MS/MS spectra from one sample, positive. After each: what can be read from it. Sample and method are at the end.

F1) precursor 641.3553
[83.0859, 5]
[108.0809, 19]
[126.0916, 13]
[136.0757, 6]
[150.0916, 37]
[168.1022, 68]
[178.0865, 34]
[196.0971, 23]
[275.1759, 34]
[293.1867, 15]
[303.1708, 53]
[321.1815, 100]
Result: The ion is C34H49N4O8+. Another ion of the same compound would help confirm this. Retention 6.1 min.
Peaks:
- 83.0859 C6H11+
- 108.0809 C7H10N+
- 126.0916 C7H12NO+
- 136.0757 C8H10NO+
- 150.0916 C9H12NO+
- 168.1022 C9H14NO2+
- 178.0865 C10H12NO2+
- 196.0971 C10H14NO3+
- 275.1759 C16H23N2O2+
- 293.1867 C16H25N2O3+
- 303.1708 C17H23N2O3+
- 321.1815 C17H25N2O4+

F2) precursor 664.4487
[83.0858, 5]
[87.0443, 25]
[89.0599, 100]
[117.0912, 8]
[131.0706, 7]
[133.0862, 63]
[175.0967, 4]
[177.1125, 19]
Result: Ion C30H66NO14+, likely [M+NH4]+ of C30H62O14; structure open. Retention 6.1 min.
Peaks:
- 83.0858 C6H11+
- 87.0443 C4H7O2+
- 89.0599 C4H9O2+
- 117.0912 C6H13O2+
- 131.0706 C6H11O3+
- 175.0967 C8H15O4+
- 177.1125 C8H17O4+

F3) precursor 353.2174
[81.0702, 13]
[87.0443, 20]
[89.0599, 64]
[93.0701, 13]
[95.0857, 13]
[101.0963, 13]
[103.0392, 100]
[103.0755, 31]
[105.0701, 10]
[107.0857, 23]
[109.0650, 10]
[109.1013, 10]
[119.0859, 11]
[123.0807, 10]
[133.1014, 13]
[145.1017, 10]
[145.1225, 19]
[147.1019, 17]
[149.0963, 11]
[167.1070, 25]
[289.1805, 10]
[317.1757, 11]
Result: Ion C16H33O8+, likely [M+H]+ of C16H32O8; structure open. Retention 6.3 min.
Possible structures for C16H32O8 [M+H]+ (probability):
- CCCCOCCOCCOCCOCCOCCOCC(=O)O: 0.29
- other: 0.71
Peaks:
- 81.0702 C6H9+
- 87.0443 C4H7O2+
- 89.0599 C4H9O2+
- 93.0701 C7H9+
- 95.0857 C7H11+
- 101.0963 C6H13O+
- 103.0392 C4H7O3+
- 103.0755 C5H11O2+
- 105.0701 C8H9+
- 107.0857 C8H11+
- 109.0650 C7H9O+
- 109.1013 C8H13+
- 119.0859 C9H11+
- 123.0807 C8H11O+
- 145.1017 C11H13+
- 145.1225 C8H17O2+
- 147.1019 C7H15O3+
- 149.0963 C10H13O+
- 167.1070 C10H15O2+

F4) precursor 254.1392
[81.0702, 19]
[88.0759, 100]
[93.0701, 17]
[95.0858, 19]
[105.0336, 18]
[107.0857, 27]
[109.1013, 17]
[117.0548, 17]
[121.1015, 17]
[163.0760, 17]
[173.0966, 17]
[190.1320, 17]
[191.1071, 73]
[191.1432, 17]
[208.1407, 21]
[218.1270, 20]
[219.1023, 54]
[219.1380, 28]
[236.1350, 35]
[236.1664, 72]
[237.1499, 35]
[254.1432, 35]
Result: The ion is C13H20NO4+. Retention 6.5 min.
Peaks:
- 81.0702 C6H9+
- 93.0701 C7H9+
- 95.0858 C7H11+
- 105.0336 C7H5O+
- 107.0857 C8H11+
- 109.1013 C8H13+
- 117.0548 C5H9O3+
- 121.1015 C9H13+
- 163.0760 C10H11O2+ loss of C3H9NO2
- 173.0966 C12H13O+ loss of CH7NO3
- 191.1071 C12H15O2+ loss of CH5NO2
- 219.1023 C13H15O3+ loss of H2O + NH3

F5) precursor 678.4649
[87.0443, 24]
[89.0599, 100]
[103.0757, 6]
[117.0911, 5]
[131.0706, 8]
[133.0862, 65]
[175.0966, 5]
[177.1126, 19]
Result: Ion C31H68NO14+, likely [M+NH4]+ of C31H64O14; structure open. Retention 6.6 min.
Peaks:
- 87.0443 C4H7O2+
- 89.0599 C4H9O2+
- 103.0757 C5H11O2+
- 117.0911 C6H13O2+
- 131.0706 C6H11O3+
- 175.0966 C8H15O4+
- 177.1126 C8H17O4+

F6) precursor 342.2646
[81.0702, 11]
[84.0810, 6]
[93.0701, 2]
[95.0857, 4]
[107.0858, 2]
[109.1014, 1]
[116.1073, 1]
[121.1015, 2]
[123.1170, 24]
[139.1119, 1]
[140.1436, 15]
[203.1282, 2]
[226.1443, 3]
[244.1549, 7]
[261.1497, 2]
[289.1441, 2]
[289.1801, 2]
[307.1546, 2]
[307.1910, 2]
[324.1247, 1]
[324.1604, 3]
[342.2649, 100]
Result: The ion is C19H36NO4+. Retention 6.9 min.
Peaks:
- 81.0702 C6H9+
- 84.0810 C5H10N+
- 93.0701 C7H9+
- 95.0857 C7H11+
- 107.0858 C8H11+
- 109.1014 C8H13+
- 116.1073 C6H14NO+
- 121.1015 C9H13+
- 123.1170 C9H15+
- 139.1119 C9H15O+
- 140.1436 C9H18N+
- 203.1282 C10H19O4+
- 226.1443 C12H20NO3+
- 244.1549 C12H22NO4+ loss of C7H14
- 342.2649 C19H36NO4+ precursor

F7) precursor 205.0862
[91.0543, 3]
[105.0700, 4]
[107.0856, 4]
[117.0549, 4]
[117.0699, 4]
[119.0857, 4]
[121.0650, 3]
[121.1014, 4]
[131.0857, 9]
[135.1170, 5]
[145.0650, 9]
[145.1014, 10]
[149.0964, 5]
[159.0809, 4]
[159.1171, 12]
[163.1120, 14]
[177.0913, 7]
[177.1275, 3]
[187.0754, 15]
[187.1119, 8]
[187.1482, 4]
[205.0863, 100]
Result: The ion is C12H13O3+. Retention 7.1 min.
Peaks:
- 91.0543 C7H7+
- 105.0700 C8H9+
- 107.0856 C8H11+ loss of C4H2O3
- 117.0549 C5H9O3+ loss of C7H4
- 117.0699 C9H9+ loss of C3H4O3
- 119.0857 C9H11+ loss of C3H2O3
- 121.0650 C8H9O+ loss of C4H4O2
- 121.1014 C9H13+ loss of C3O3
- 131.0857 C10H11+ loss of C2H2O3
- 145.0650 C10H9O+ loss of C2H4O2
- 149.0964 C10H13O+ loss of C2O2
- 159.0809 C11H11O+ loss of CH2O2
- 177.0913 C11H13O2+ loss of CO
- 187.0754 C12H11O2+ loss of H2O
- 205.0863 C12H13O3+ precursor

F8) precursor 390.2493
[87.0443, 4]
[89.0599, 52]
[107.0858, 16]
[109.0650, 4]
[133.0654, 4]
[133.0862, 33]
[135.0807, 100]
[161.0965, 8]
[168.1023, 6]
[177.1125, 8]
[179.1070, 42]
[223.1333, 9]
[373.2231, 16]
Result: Ion C19H36NO7+, likely [M+NH4]+ of C19H32O7; structure open. Retention 7.3 min.
Possible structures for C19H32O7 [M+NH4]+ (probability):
- Cc1ccc(OCCOCCOCCOCCOCCOCCO)cc1 (in silico): 0.10
- Cc1cccc(OCCOCCOCCOCCOCCOCCO)c1 (in silico): 0.03
- other: 0.87
Peaks:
- 87.0443 C4H7O2+
- 89.0599 C4H9O2+
- 107.0858 C8H11+
- 109.0650 C7H9O+
- 133.0654 C9H9O+
- 135.0807 C9H11O+
- 161.0965 C11H13O+
- 168.1023 C9H14NO2+
- 177.1125 C8H17O4+
- 179.1070 C11H15O2+
- 373.2231 C19H33O7+ loss of NH3

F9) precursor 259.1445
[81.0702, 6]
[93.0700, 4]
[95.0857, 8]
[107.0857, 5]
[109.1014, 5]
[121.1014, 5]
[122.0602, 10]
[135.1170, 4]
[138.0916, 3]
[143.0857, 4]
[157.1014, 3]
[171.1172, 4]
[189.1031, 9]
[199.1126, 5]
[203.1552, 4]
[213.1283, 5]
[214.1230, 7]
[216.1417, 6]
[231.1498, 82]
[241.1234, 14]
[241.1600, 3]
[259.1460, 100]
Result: Ion C15H19N2O2+, likely [M+H]+ of C15H18N2O2; structure open. Retention 7.4 min.
Peaks:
- 81.0702 C6H9+
- 93.0700 C7H9+
- 95.0857 C7H11+
- 107.0857 C8H11+
- 109.1014 C8H13+
- 121.1014 C9H13+
- 122.0602 C7H8NO+
- 135.1170 C10H15+
- 138.0916 C8H12NO+
- 143.0857 C11H11+
- 157.1014 C12H13+
- 171.1172 C13H15+ loss of C2H4N2O2
- 189.1031 C11H13N2O+ loss of C4H6O
- 199.1126 C14H15O+ loss of CH4N2O
- 203.1552 C13H19N2+ loss of C2O2
- 214.1230 C14H16NO+ loss of CH3NO
- 231.1498 C14H19N2O+ loss of CO
- 259.1460 C15H19N2O2+ precursor

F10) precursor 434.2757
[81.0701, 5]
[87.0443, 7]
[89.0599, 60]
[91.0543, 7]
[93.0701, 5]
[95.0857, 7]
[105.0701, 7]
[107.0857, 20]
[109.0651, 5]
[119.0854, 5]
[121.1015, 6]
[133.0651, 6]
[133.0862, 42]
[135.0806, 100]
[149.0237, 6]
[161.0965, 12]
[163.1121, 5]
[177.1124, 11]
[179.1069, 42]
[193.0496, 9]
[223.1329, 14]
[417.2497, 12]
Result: Ion C21H40NO8+, likely [M+NH4]+ of C21H36O8; structure open. Retention 7.5 min.
Peaks:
- 81.0701 C6H9+
- 87.0443 C4H7O2+
- 89.0599 C4H9O2+
- 91.0543 C7H7+
- 93.0701 C7H9+
- 95.0857 C7H11+
- 105.0701 C8H9+
- 107.0857 C8H11+
- 109.0651 C7H9O+
- 119.0854 C9H11+
- 121.1015 C9H13+
- 133.0651 C9H9O+
- 135.0806 C9H11O+
- 149.0237 C8H5O3+
- 161.0965 C11H13O+
- 163.1121 C11H15O+
- 177.1124 C8H17O4+
- 179.1069 C11H15O2+
- 193.0496 C10H9O4+
- 223.1329 C13H19O3+
- 417.2497 C21H37O8+ loss of NH3

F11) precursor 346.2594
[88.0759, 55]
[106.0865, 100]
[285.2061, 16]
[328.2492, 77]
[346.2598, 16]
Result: Level 3: related to the [M+H]+ ion of Lauryl diethanolamide, CCCCCCCCCCCC(=O)N(CCO)CCO, with +C2H2O2 (+58.0055 Da). So [M+H]+ of C18H35NO5. The formula is firmer than the structure. Retention 7.6 min.
Peaks:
- 88.0759 C4H10NO+
- 106.0865 C4H12NO2+
- 285.2061 C16H29O4+ loss of C2H7NO
- 328.2492 C18H34NO4+ loss of H2O
- 346.2598 C18H36NO5+ precursor

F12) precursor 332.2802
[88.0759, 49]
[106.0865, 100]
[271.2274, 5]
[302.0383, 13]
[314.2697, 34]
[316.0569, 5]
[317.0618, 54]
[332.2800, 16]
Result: Ion C18H38NO4+, likely [M+H]+ of C18H37NO4; structure open. Retention 7.8 min.
Possible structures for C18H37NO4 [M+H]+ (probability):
- O=C(CCCCCCCCCCCCCO)N(CCO)CCO (in silico): 0.07
- CCCCCCC(O)CCCCCCC(=O)N(CCO)CCO (in silico): 0.03
- other: 0.90
Peaks:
- 88.0759 C4H10NO+
- 106.0865 C4H12NO2+
- 271.2274 C16H31O3+ loss of C2H7NO
- 314.2697 C18H36NO3+ loss of H2O
- 332.2800 C18H38NO4+ precursor

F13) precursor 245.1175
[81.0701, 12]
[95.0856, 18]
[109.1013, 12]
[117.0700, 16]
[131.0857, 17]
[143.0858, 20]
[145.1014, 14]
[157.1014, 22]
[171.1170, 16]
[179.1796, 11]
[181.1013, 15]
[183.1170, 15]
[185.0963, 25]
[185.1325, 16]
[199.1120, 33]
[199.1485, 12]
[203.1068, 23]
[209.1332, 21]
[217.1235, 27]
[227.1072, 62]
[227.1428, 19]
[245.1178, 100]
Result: The ion is C15H17O3+. Retention 8.1 min.
Peaks:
- 81.0701 C6H9+
- 95.0856 C7H11+
- 109.1013 C8H13+
- 117.0700 C9H9+
- 131.0857 C10H11+
- 143.0858 C11H11+
- 145.1014 C11H13+
- 157.1014 C12H13+ loss of C3H4O3
- 171.1170 C13H15+ loss of C2H2O3
- 181.1013 C14H13+ loss of CH2O2 + H2O
- 183.1170 C14H15+ loss of CH2O3
- 185.0963 C13H13O+ loss of C2H4O2
- 199.1120 C14H15O+ loss of CH2O2
- 203.1068 C13H15O2+ loss of C2H2O
- 217.1235 C14H17O2+ loss of CO
- 227.1072 C15H15O2+ loss of H2O
- 245.1178 C15H17O3+ precursor

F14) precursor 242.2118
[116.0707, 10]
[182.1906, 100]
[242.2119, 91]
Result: Ion C14H28NO2+, likely [M+H]+ of C14H27NO2; structure open. Retention 8.1 min.
Peaks:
- 116.0707 C5H10NO2+
- 182.1906 C12H24N+ loss of C2H4O2
- 242.2119 C14H28NO2+ precursor

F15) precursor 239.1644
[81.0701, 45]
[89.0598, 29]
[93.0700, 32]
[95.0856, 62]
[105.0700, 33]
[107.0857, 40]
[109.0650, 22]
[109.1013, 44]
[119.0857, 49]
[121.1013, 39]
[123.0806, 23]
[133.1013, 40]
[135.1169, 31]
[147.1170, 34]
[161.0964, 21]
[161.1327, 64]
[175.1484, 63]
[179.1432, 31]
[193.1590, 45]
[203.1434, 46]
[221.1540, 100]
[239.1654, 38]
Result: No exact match. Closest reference: 5-hydroxyculmorin, CC1(C)C(O)CCC2(C)C3C(O)CC2(C)C(O)C31 ([M+H-H2O]+ 237.1849), shifted by +1.9793 (+O -CH2). That gives C14H23O3+. Treat the relationship as a lead only. Retention 8.3 min.
Peaks:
- 81.0701 C6H9+
- 93.0700 C7H9+
- 95.0856 C7H11+
- 105.0700 C8H9+
- 107.0857 C8H11+
- 109.0650 C7H9O+
- 109.1013 C8H13+
- 119.0857 C9H11+
- 121.1013 C9H13+
- 123.0806 C8H11O+
- 135.1169 C10H15+
- 147.1170 C11H15+ loss of C3H8O3
- 161.0964 C11H13O+ loss of C3H10O2
- 161.1327 C12H17+ loss of C2H6O3
- 175.1484 C13H19+ loss of CH2O2 + H2O
- 179.1432 C12H19O+ loss of C2H4O2
- 193.1590 C13H21O+ loss of CH2O2
- 203.1434 C14H19O+ loss of 2 H2O
- 221.1540 C14H21O2+ loss of H2O
- 239.1654 C14H23O3+ precursor

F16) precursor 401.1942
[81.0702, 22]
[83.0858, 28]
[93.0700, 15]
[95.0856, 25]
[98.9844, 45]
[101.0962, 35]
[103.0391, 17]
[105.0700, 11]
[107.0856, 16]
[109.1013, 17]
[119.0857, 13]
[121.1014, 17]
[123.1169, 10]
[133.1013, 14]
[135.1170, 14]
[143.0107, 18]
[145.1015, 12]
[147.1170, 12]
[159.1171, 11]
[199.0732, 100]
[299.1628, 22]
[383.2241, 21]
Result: The ion is C21H30NaO6+. Another ion of the same compound would help confirm this. Retention 8.4 min.
Peaks:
- 81.0702 C6H9+
- 83.0858 C6H11+
- 93.0700 C7H9+
- 95.0856 C7H11+
- 101.0962 C6H13O+
- 103.0391 C4H7O3+
- 105.0700 C8H9+
- 107.0856 C8H11+
- 109.1013 C8H13+
- 119.0857 C9H11+
- 121.1014 C9H13+
- 123.1169 C9H15+
- 135.1170 C10H15+
- 143.0107 C7H4NaO2+
- 145.1015 C11H13+
- 147.1170 C11H15+
- 159.1171 C12H15+
- 199.0732 C11H12NaO2+
- 299.1628 C17H24NaO3+

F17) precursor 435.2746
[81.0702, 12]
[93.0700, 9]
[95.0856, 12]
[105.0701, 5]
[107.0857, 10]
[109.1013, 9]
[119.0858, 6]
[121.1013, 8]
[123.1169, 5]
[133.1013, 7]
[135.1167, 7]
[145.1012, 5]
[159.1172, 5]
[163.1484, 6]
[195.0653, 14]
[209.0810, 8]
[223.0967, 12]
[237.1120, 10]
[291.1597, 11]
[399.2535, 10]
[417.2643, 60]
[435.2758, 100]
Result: The ion is C25H39O6+. Retention 8.9 min.
Peaks:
- 81.0702 C6H9+
- 93.0700 C7H9+
- 95.0856 C7H11+
- 105.0701 C8H9+
- 107.0857 C8H11+
- 109.1013 C8H13+
- 119.0858 C9H11+
- 121.1013 C9H13+
- 123.1169 C9H15+
- 135.1167 C10H15+
- 145.1012 C11H13+
- 159.1172 C12H15+
- 163.1484 C12H19+
- 195.0653 C10H11O4+
- 209.0810 C11H13O4+
- 223.0967 C12H15O4+
- 237.1120 C13H17O4+
- 291.1597 C17H23O4+
- 399.2535 C25H35O4+ loss of 2 H2O
- 417.2643 C25H37O5+ loss of H2O
- 435.2758 C25H39O6+ precursor

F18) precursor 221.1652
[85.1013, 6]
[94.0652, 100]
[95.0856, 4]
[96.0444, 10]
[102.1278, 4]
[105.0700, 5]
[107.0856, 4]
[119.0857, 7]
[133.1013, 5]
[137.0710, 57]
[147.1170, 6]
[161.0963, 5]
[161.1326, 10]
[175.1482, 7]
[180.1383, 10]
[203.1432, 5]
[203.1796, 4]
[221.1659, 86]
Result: Ion C13H21N2O+, likely [M+H]+ of C13H20N2O; structure open. Class: Benzene and substituted derivatives. Retention 9.1 min.
Peaks:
- 85.1013 C6H13+
- 94.0652 C6H8N+
- 95.0856 C7H11+
- 96.0444 C5H6NO+
- 102.1278 C6H16N+
- 105.0700 C8H9+
- 107.0856 C8H11+
- 119.0857 C9H11+
- 137.0710 C7H9N2O+ loss of C6H12
- 147.1170 C11H15+ loss of C2H6N2O
- 161.0963 C11H13O+ loss of C2H8N2
- 161.1326 C12H17+ loss of CH4N2O
- 180.1383 C11H18NO+ loss of C2H3N
- 221.1659 C13H21N2O+ precursor

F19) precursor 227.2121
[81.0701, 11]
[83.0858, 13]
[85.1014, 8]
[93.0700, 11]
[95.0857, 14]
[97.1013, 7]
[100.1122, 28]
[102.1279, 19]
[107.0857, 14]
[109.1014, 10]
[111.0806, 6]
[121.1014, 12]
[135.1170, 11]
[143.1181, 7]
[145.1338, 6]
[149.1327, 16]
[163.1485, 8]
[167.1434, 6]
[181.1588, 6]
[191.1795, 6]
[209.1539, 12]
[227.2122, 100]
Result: Ion C13H27N2O+, likely [M+H]+ of C13H26N2O; structure open. Retention 9.2 min.
Peaks:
- 81.0701 C6H9+
- 83.0858 C6H11+
- 85.1014 C6H13+
- 93.0700 C7H9+
- 95.0857 C7H11+
- 97.1013 C7H13+
- 100.1122 C6H14N+
- 102.1279 C6H16N+
- 107.0857 C8H11+
- 109.1014 C8H13+
- 111.0806 C7H11O+
- 121.1014 C9H13+
- 135.1170 C10H15+ loss of C3H12N2O
- 143.1181 C7H15N2O+ loss of C6H12
- 145.1338 C7H17N2O+ loss of C6H10
- 149.1327 C11H17+ loss of C2H10N2O
- 163.1485 C12H19+ loss of CH8N2O
- 167.1434 C11H19O+ loss of C2H8N2
- 181.1588 C12H21O+ loss of CH6N2
- 227.2122 C13H27N2O+ precursor

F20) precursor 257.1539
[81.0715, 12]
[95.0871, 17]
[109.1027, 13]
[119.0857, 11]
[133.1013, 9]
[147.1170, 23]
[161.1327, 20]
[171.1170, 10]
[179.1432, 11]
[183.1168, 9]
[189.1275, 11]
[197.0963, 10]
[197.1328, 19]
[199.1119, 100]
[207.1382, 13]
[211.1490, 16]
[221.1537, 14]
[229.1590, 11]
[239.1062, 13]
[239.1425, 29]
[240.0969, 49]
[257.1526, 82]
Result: The ion is C17H21O2+. Retention 9.6 min.
Peaks:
- 119.0857 C9H11+
- 147.1170 C11H15+
- 161.1327 C12H17+ loss of C5H4O2
- 171.1170 C13H15+ loss of C4H6O2
- 183.1168 C14H15+ loss of C3H6O2
- 189.1275 C13H17O+ loss of C4H4O
- 197.0963 C14H13O+ loss of C3H8O
- 197.1328 C15H17+ loss of C2H4O2
- 199.1119 C14H15O+ loss of C3H6O
- 207.1382 C13H19O2+ loss of C4H2
- 211.1490 C16H19+ loss of CH2O2
- 229.1590 C16H21O+ loss of CO
- 239.1425 C17H19O+ loss of H2O
- 257.1526 C17H21O2+ precursor

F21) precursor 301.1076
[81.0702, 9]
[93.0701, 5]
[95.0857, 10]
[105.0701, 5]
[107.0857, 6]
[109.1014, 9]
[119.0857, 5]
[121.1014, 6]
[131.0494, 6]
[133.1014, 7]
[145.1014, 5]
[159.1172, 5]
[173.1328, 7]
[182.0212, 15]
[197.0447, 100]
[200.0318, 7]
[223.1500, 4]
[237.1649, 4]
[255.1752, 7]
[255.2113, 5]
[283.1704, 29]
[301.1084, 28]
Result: Ion C17H17O5+, likely [M+H]+ of C17H16O5; structure open. Retention 9.9 min.
Peaks:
- 81.0702 C6H9+
- 93.0701 C7H9+
- 95.0857 C7H11+
- 105.0701 C8H9+
- 107.0857 C8H11+
- 119.0857 C9H11+
- 121.1014 C9H13+
- 131.0494 C9H7O+
- 145.1014 C11H13+
- 182.0212 C8H6O5+•
- 197.0447 C9H9O5+
- 301.1084 C17H17O5+ precursor

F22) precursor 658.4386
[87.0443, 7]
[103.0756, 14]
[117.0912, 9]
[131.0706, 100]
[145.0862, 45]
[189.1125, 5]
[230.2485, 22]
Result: The ion is C31H64NO13+. Retention 9.9 min.
Peaks:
- 87.0443 C4H7O2+
- 103.0756 C5H11O2+
- 117.0912 C6H13O2+
- 131.0706 C6H11O3+
- 145.0862 C7H13O3+
- 189.1125 C9H17O4+
- 230.2485 C14H32NO+

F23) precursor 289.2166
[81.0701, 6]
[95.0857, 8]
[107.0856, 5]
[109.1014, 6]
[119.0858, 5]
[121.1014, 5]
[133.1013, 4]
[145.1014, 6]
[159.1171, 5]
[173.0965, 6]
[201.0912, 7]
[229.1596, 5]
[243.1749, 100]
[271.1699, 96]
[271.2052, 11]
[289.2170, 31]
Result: The ion is C19H29O2+. Retention 9.9 min.
Peaks:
- 81.0701 C6H9+
- 95.0857 C7H11+
- 107.0856 C8H11+
- 109.1014 C8H13+
- 119.0858 C9H11+
- 121.1014 C9H13+
- 145.1014 C11H13+
- 159.1171 C12H15+
- 173.0965 C12H13O+
- 229.1596 C16H21O+ loss of C3H8O
- 243.1749 C17H23O+ loss of C2H6O
- 271.2052 C19H27O+ loss of H2O
- 289.2170 C19H29O2+ precursor

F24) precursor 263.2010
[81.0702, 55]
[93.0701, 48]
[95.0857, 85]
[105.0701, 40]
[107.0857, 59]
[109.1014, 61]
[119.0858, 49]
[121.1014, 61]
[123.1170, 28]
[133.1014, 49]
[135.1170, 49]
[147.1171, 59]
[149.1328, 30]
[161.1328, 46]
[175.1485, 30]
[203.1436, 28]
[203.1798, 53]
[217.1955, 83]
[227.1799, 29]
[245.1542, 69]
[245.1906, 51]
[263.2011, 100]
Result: The ion is C17H27O2+. Retention 10.0 min.
Peaks:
- 81.0702 C6H9+
- 93.0701 C7H9+
- 95.0857 C7H11+
- 105.0701 C8H9+
- 107.0857 C8H11+
- 109.1014 C8H13+
- 119.0858 C9H11+
- 121.1014 C9H13+
- 123.1170 C9H15+
- 135.1170 C10H15+
- 147.1171 C11H15+
- 149.1328 C11H17+
- 161.1328 C12H17+
- 175.1485 C13H19+ loss of C4H8O2
- 203.1436 C14H19O+ loss of C3H8O
- 203.1798 C15H23+ loss of C2H4O2
- 217.1955 C16H25+ loss of CH2O2
- 227.1799 C17H23+ loss of 2 H2O
- 245.1906 C17H25O+ loss of H2O
- 263.2011 C17H27O2+ precursor

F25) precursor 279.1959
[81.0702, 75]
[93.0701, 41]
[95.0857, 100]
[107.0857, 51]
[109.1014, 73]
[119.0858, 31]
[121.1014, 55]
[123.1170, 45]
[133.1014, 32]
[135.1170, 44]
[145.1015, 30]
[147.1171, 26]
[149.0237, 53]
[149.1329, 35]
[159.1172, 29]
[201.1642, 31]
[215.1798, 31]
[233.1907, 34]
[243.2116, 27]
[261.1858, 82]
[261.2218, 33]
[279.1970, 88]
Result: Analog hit: 5-hydroxyculmorin | CC1(C)C(O)CCC2(C)C3C(O)CC2(C)C(O)C31 | [M+H-H2O]+ | delta +42.0106 | +C2H2O. That gives C17H27O3+. Most simply an acetyl group added, position undetermined. The link is tentative. Retention 10.1 min.
Peaks:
- 81.0702 C6H9+
- 93.0701 C7H9+
- 95.0857 C7H11+
- 107.0857 C8H11+
- 109.1014 C8H13+
- 119.0858 C9H11+
- 121.1014 C9H13+
- 123.1170 C9H15+
- 135.1170 C10H15+
- 145.1015 C11H13+
- 147.1171 C11H15+
- 149.1329 C11H17+
- 159.1172 C12H15+
- 201.1642 C15H21+ loss of C2H6O3
- 233.1907 C16H25O+ loss of CH2O2
- 261.1858 C17H25O2+ loss of H2O
- 279.1970 C17H27O3+ precursor

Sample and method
Source given for the study: environmental samples
MS platform: Q Exactive
Study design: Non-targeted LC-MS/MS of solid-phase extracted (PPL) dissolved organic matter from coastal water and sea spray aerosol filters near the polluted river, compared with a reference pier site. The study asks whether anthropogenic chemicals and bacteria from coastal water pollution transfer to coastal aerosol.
Material: coastal water dissolved organic matter (PPL extract)
Study: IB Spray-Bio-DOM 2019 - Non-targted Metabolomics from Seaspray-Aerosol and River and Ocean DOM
